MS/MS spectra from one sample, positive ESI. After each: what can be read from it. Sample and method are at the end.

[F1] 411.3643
strong (>30%): 393.3531 [C29H45+ loss of H2O] 411.3635 [C29H47O+ (precursor)]
medium (5-30%): 145.1013 [C11H13+] 157.1019 [C12H13+] 159.1170 173.1333 [C13H17+] 175.1119 [C12H15O+] 185.1327 [C14H17+] 253.1948 [C19H25+] 394.3560
Result: The ion is C29H47O+. Class: Steroids and steroid derivatives. Confidence 1.00. tR 15.0 min.

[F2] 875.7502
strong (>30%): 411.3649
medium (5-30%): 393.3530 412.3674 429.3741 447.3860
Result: Not annotated. tR 15.0 min.

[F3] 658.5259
strong (>30%): 241.1448 [C13H21O4+] 313.2746 [C19H37O3+] 467.3758 [C28H51O5+] 479.3748
medium (5-30%): 121.1011 255.1591 [C14H23O4+] 275.2001 [C18H27O2+] 314.2774 367.2500 468.3790
Result: C37H72NO8+; most likely C37H68O8 as [M+NH4]+. No structure assigned. Confidence 0.97. tR 15.0 min.

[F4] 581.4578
strong (>30%): 191.1798 [C14H23+] 423.3611 [C30H47O+] 441.3741 [C30H49O2+]
medium (5-30%): 109.1013 [C8H13+] 135.1180 175.1482 189.1657 [C14H21+] 193.1582 [C13H21O+] 203.1801 [C15H23+] 442.3778
Result: The ion is C38H61O4+. Class: Prenol lipids. Confidence 0.97. tR 15.0 min.

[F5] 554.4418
strong (>30%): 123.0811 [C8H11O+] 141.0913 [C8H13O2+]
medium (5-30%): 81.0702 [C6H9+] 95.0859 [C7H11+] 109.1006 [C8H13+] 123.1172 135.1173 281.1744 [C16H25O4+] 303.3043 [C22H39+] 443.3878 [C30H51O2+]
Result: C32H60NO6+; most likely C32H56O6 as [M+NH4]+. No structure assigned. Confidence 1.00. tR 15.0 min.

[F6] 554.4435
strong (>30%): 123.0811 [C8H11O+] 141.0918 [C8H13O2+] 303.3047 [C22H39+] 443.3904 [C30H51O2+]
medium (5-30%): 95.0863 [C7H11+] 109.1014 [C8H13+] 123.1177 151.1124 [C10H15O+] 503.4116 519.4053 [C32H55O5+ loss of H2O + NH3]
Result: C32H60NO6+; most likely C32H56O6 as [M+NH4]+. No structure assigned. Confidence 1.00. tR 15.1 min.

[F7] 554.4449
strong (>30%): 95.0864 [C7H11+] 123.0811 [C8H11O+] 141.0919 [C8H13O2+] 363.3277 [C24H43O2+]
medium (5-30%): 109.1012 [C8H13+] 135.1177 303.3051 [C22H39+] 364.3299 443.3898 [C30H51O2+] 503.4134
Result: C32H60NO6+; most likely C32H56O6 as [M+NH4]+. No structure assigned. Confidence 0.98. tR 15.1 min.

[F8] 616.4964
strong (>30%): 191.1809 [C14H23+] 325.2904 [C24H37+] 407.3694 [C30H47+] 441.3758 [C30H49O2+]
medium (5-30%): 109.1021 [C8H13+] 217.1955 [C16H25+] 299.2748 [C22H35+] 301.2889 [C22H37+] 343.3006 [C24H39O+] 442.3781
Result: C38H66NO5+; most likely C38H62O5 as [M+NH4]+. No structure assigned. Class: Prenol lipids. Confidence 0.99. tR 15.1 min.

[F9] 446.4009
strong (>30%): 411.3641 [C29H47O+ loss of H2O + NH3] 412.3714 [C29H48O+•] 429.3737 [C29H49O2+ loss of NH3]
medium (5-30%): 95.0867 [C7H11+] 393.3536 [C29H45+ loss of 2 H2O + NH3] 394.3596 [C29H46+•] 397.3479 [C28H45O+ loss of CH7NO] 413.3745 428.3659 430.3770
Result: The ion is C29H52NO2+. Confidence 0.98. tR 15.2 min.

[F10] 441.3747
strong (>30%): 325.2893 [C24H37+] 441.3744 [C30H49O2+ (precursor)]
medium (5-30%): 109.1010 [C8H13+] 161.1320 191.1802 [C14H23+] 203.1799 [C15H23+] 205.1951 [C15H25+] 217.1944 299.2755 [C22H35+] 407.3680
Result: The ion is C30H49O2+. Class: Prenol lipids. Confidence 1.00. tR 15.2 min.

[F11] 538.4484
strong (>30%): 123.0810 [C8H11O+] 141.0916 [C8H13O2+] 151.1127 [C10H15O+] 443.3903 [C30H51O2+ loss of C2H9NO3]
medium (5-30%): 95.0863 [C7H11+] 303.3051 [C22H39+] 397.3109 444.3925 487.4151 503.4104 [C32H55O4+ loss of H2O + NH3]
Result: C32H60NO5+; most likely C32H56O5 as [M+NH4]+. No structure assigned. Confidence 0.99. tR 15.2 min.

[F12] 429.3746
strong (>30%): 411.3650 [C29H47O+ loss of H2O] 412.3707 [C29H48O+•] 429.3732 [C29H49O2+ (precursor)]
medium (5-30%): 95.0847 393.3537 [C29H45+ loss of 2 H2O] 394.3577 395.3661 397.3472 [C28H45O+ loss of CH4O] 413.3791
weak (<5%): 271.2045
Result: The ion is C29H49O2+. Class: Steroids and steroid derivatives. Confidence 1.00. tR 15.2 min.

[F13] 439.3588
strong (>30%): 421.3478 [C30H45O+ loss of H2O] 439.3582 [C30H47O2+ (precursor)]
medium (5-30%): 109.1015 [C8H13+] 147.1165 149.1334 163.1485 165.1280 [C11H17O+] 403.3373 [C30H43+ loss of 2 H2O] 405.3538 422.3525
Result: The ion is C30H47O2+. Confidence 0.98. tR 15.2 min.

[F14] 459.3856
strong (>30%): 123.0805 [C8H11O+] 459.3852 [C30H51O3+ (precursor)]
medium (5-30%): 81.0345 [C5H5O+] 95.0856 [C7H11+] 111.0801 [C7H11O+] 141.0912 [C8H13O2+] 217.1574 319.3005 [C22H39O+] 441.3763 [C30H49O2+ loss of H2O] 442.3786
Result: The ion is C30H51O3+. Confidence 1.00. tR 15.2 min.

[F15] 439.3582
strong (>30%): 421.3480 [C30H45O+ loss of H2O] 439.3585 [C30H47O2+ (precursor)]
medium (5-30%): 109.1015 [C8H13+] 177.1639 [C13H21+] 191.1822 205.1941 247.1699 [C16H23O2+] 257.1907 [C18H25O+] 283.2128 422.3566 [C30H46O+•]
Result: The ion is C30H47O2+. Class: Prenol lipids. Confidence 1.00. tR 15.3 min.

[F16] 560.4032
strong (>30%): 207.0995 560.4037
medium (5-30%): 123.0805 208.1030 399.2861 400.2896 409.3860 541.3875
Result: No confident match or formula. tR 15.3 min.

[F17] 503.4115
strong (>30%): 123.0811 [C8H11O+] 141.0918 [C8H13O2+] 443.3909 [C30H51O2+ loss of C2H4O2]
medium (5-30%): 95.0861 [C7H11+] 109.1016 [C8H13+] 123.1167 124.0837 303.3053 [C22H39+] 415.3929 [C29H51O+ loss of C3H4O3] 444.3925
Result: The ion is C32H55O4+. Confidence 0.96. tR 15.3 min.

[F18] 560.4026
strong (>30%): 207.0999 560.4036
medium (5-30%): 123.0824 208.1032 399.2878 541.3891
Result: Unassigned. tR 15.3 min.

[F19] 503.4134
strong (>30%): 123.0819 [C8H11O+] 141.0921 [C8H13O2+] 443.3920 [C30H51O2+ loss of C2H4O2]
medium (5-30%): 95.0860 [C7H11+] 109.1018 [C8H13+] 303.3054 [C22H39+] 415.3965 [C29H51O+ loss of C3H4O3] 444.3941 503.4118 [C32H55O4+ (precursor)]
weak (<5%): 124.0839
Result: The ion is C32H55O4+. Confidence 0.96. tR 15.4 min.

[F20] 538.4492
strong (>30%): 123.0816 [C8H11O+] 141.0921 [C8H13O2+] 443.3917 [C30H51O2+ loss of C2H9NO3]
medium (5-30%): 95.0864 [C7H11+] 109.1020 [C8H13+] 303.3051 [C22H39+] 415.3939 [C29H51O+] 444.3936 503.4128 [C32H55O4+ loss of H2O + NH3]
weak (<5%): 124.0844
Result: C32H60NO5+; most likely C32H56O5 as [M+NH4]+. No structure assigned. Confidence 0.98. tR 15.4 min.

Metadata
Source given for the study: eudicotyledons
Instrument: Maxis II q-TOF
Preparation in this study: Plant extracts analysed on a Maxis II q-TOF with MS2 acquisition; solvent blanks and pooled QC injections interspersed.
Dataset: Various plant parts
